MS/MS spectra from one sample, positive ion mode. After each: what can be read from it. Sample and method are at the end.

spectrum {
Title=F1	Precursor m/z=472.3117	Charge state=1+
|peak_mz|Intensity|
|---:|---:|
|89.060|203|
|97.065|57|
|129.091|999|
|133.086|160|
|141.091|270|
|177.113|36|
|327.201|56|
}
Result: Main product ions: 327.201 C14H31O8+, 141.091 C8H13O2+, 133.086 C6H13O3+, 129.091 C7H13O2+, 97.065 C6H9O+, 89.060 C4H9O2+. Ion C21H46NO10+, likely [M+NH4]+ of C21H42O10; structure open. Retention time: 6.2 min.

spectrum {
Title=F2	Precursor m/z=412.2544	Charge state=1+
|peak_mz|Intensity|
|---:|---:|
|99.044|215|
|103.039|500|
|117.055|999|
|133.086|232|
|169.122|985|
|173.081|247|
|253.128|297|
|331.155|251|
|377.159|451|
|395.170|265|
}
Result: Fragments: 253.128 C10H21O7+, 169.122 C10H17O2+, 117.055 C5H9O3+, 103.039 C4H7O3+. Ion C18H38NO9+, likely [M+NH4]+ of C18H34O9; structure open. Class: Carboxylic acids and derivatives. Retention time: 6.2 min.

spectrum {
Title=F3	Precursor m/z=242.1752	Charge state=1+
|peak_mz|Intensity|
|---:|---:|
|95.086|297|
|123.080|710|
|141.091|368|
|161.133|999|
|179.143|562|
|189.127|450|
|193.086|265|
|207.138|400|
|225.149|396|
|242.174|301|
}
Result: Main product ions: 225.149 C13H21O3+, 207.138 C13H19O2+, 189.127 C13H17O+, 179.143 C12H19O+, 161.133 C12H17+, 123.080 C8H11O+. Composition C13H24NO3+; not identified further. Retention time: 6.2 min.

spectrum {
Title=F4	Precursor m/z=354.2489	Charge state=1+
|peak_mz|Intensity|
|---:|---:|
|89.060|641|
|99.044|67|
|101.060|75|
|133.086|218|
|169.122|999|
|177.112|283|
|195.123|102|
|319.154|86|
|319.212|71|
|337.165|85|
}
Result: Fragments: 177.112 C8H17O4+, 169.122 C10H17O2+, 89.060 C4H9O2+. Ion C16H36NO7+, likely [M+NH4]+ of C16H32O7; structure open. Retention time: 6.3 min.

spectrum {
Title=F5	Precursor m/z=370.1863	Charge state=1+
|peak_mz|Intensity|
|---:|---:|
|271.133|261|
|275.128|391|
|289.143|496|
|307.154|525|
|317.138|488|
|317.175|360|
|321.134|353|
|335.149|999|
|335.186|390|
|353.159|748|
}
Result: Fragment formulas: 353.159 C18H25O7+, 335.149 C18H23O6+, 307.154 C17H23O5+, 289.143 C17H21O4+. Ion C18H28NO7+, likely [M+NH4]+ of C18H24O7; structure open. Retention time: 6.3 min.

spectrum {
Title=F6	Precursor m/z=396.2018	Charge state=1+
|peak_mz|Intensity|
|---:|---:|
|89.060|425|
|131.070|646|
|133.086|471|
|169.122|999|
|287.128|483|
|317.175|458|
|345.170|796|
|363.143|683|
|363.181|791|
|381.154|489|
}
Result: Fragment formulas: 287.128 C17H19O4+, 169.122 C10H17O2+, 131.070 C6H11O3+. Ion C20H30NO7+, likely [M+NH4]+ of C20H26O7; structure open. Retention time: 6.3 min.

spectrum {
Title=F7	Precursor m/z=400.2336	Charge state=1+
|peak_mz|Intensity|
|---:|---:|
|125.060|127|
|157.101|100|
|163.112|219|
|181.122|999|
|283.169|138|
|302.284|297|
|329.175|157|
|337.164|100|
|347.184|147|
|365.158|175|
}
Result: Assigned ions: 181.122 C11H17O2+, 163.112 C11H15O+. Ion C20H34NO7+, likely [M+NH4]+ of C20H30O7; structure open. Retention time: 6.4 min.

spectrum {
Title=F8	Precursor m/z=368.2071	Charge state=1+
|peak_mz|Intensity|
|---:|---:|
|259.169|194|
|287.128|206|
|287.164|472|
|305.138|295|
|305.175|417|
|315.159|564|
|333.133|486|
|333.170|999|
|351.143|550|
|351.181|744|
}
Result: Fragment formulas: 351.181 C19H27O6+, 333.170 C19H25O5+, 315.159 C19H23O4+. Ion C19H30NO6+, likely [M+NH4]+ of C19H26O6; structure open. Retention time: 6.4 min.

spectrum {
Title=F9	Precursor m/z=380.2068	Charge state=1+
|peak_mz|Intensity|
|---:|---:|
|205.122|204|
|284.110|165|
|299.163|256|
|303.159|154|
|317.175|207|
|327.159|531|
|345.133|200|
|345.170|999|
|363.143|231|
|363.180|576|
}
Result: Peaks explained: 363.180 C20H27O6+, 345.170 C20H25O5+, 327.159 C20H23O4+. Ion C20H30NO6+, likely [M+NH4]+ of C20H26O6; structure open. Retention time: 6.4 min.

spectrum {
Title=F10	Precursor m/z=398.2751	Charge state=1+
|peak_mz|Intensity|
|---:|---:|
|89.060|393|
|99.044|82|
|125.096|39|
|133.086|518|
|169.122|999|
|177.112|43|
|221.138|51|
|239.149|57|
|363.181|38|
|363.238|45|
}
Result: Main product ions: 169.122 C10H17O2+, 133.086 C6H13O3+. Ion C18H40NO8+, likely [M+NH4]+ of C18H36O8; structure open. Retention time: 6.4 min.

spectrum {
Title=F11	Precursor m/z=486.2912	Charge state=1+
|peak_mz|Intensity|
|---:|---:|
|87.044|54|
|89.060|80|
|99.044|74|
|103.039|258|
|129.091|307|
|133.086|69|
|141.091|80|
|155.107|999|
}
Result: Fragment formulas: 155.107 C9H15O2+, 141.091 C8H13O2+, 129.091 C7H13O2+, 103.039 C4H7O3+, 99.044 C5H7O2+, 89.060 C4H9O2+. Ion C21H44NO11+, likely [M+NH4]+ of C21H40O11; structure open. Class: Carboxylic acids and derivatives. Retention time: 6.4 min.

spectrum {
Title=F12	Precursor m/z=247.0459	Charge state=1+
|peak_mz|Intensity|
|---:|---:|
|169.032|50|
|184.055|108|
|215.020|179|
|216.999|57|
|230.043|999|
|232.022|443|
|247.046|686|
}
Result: Assigned ions: 216.999 C8H9O3S2+, 215.020 C9H11O2S2+, 169.032 C8H9O2S+. Ion C10H15O3S2+, likely [M+H]+ of C10H14O3S2; structure open. Class: Benzene and substituted derivatives. Retention time: 6.4 min.
Ranked candidates for C10H14O3S2 [M+H]+: COc1cc([S+](C)[O-])c(OC)cc1SC (in silico): 0.22; something else: 0.78

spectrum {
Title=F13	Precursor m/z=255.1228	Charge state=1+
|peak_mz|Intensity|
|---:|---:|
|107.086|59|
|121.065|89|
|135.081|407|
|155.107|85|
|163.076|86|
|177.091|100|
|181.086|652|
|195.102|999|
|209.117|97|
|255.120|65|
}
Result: Fragments: 195.102 C11H15O3+, 181.086 C10H13O3+, 135.081 C9H11O+. Ion C13H19O5+, likely [M+H]+ of C13H18O5; structure open. Retention time: 6.4 min.

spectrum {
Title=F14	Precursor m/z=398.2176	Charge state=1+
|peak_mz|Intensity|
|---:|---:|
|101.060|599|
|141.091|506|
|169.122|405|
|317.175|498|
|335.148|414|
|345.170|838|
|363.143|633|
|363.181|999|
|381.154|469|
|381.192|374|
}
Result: Peaks explained: 363.181 C20H27O6+, 345.170 C20H25O5+, 101.060 C5H9O2+. Ion C20H32NO7+, likely [M+NH4]+ of C20H28O7; structure open. Retention time: 6.4 min.

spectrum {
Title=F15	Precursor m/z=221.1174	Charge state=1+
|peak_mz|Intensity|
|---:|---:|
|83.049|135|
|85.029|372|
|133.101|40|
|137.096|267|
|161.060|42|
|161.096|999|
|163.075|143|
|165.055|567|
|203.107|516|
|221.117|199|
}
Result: Peaks explained: 203.107 C13H15O2+, 165.055 C9H9O3+, 163.075 C10H11O2+, 161.096 C11H13O+, 137.096 C9H13O+, 85.029 C4H5O2+. Composition C13H17O3+; not identified further. Retention time: 6.5 min.

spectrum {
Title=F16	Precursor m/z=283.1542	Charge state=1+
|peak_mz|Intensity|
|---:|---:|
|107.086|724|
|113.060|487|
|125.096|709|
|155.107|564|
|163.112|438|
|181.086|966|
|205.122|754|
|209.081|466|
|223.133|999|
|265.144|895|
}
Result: Fragments: 265.144 C15H21O4+, 223.133 C13H19O3+, 181.086 C10H13O3+. Composition C15H23O5+; not identified further. Retention time: 6.5 min.

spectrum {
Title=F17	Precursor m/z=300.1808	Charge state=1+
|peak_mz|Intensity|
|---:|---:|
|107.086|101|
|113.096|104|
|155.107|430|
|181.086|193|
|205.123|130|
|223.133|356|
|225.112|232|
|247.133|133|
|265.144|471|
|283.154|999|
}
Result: Assigned ions: 283.154 C15H23O5+, 265.144 C15H21O4+, 225.112 C12H17O4+, 223.133 C13H19O3+, 181.086 C10H13O3+, 155.107 C9H15O2+. Ion C15H26NO5+, likely [M+NH4]+ of C15H22O5; structure open. Retention time: 6.5 min.

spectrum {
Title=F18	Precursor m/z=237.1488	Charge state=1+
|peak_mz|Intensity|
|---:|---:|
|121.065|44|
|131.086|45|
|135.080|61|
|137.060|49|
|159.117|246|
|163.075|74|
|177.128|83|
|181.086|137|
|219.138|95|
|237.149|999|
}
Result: Fragment formulas: 219.138 C14H19O2+, 181.086 C10H13O3+, 177.128 C12H17O+, 163.075 C10H11O2+, 159.117 C12H15+, 135.080 C9H11O+. Ion C14H21O3+, likely [M+H]+ of C14H20O3; structure open. Retention time: 6.5 min.

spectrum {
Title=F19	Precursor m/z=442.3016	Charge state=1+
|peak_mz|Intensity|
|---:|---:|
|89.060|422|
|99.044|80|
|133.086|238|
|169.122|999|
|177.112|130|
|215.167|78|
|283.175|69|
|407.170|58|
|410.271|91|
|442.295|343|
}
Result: Ion C20H44NO9+, likely [M+NH4]+ of C20H40O9; structure open. Class: Fatty Acyls. Retention time: 6.5 min.

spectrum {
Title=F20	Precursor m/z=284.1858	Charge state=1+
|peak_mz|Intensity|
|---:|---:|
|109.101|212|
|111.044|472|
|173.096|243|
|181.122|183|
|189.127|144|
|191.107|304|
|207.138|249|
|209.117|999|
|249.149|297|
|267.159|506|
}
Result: Fragments: 267.159 C15H23O4+, 209.117 C12H17O3+. Ion C15H26NO4+, likely [M+NH4]+ of C15H22O4; structure open. Retention time: 6.6 min.

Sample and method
Source given for the study: Ocean Environmental Samples
Instrument: Q Exactive
Study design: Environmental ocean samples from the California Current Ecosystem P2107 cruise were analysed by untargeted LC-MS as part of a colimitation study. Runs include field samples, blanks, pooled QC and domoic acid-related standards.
Method: Q Exactive
Dataset: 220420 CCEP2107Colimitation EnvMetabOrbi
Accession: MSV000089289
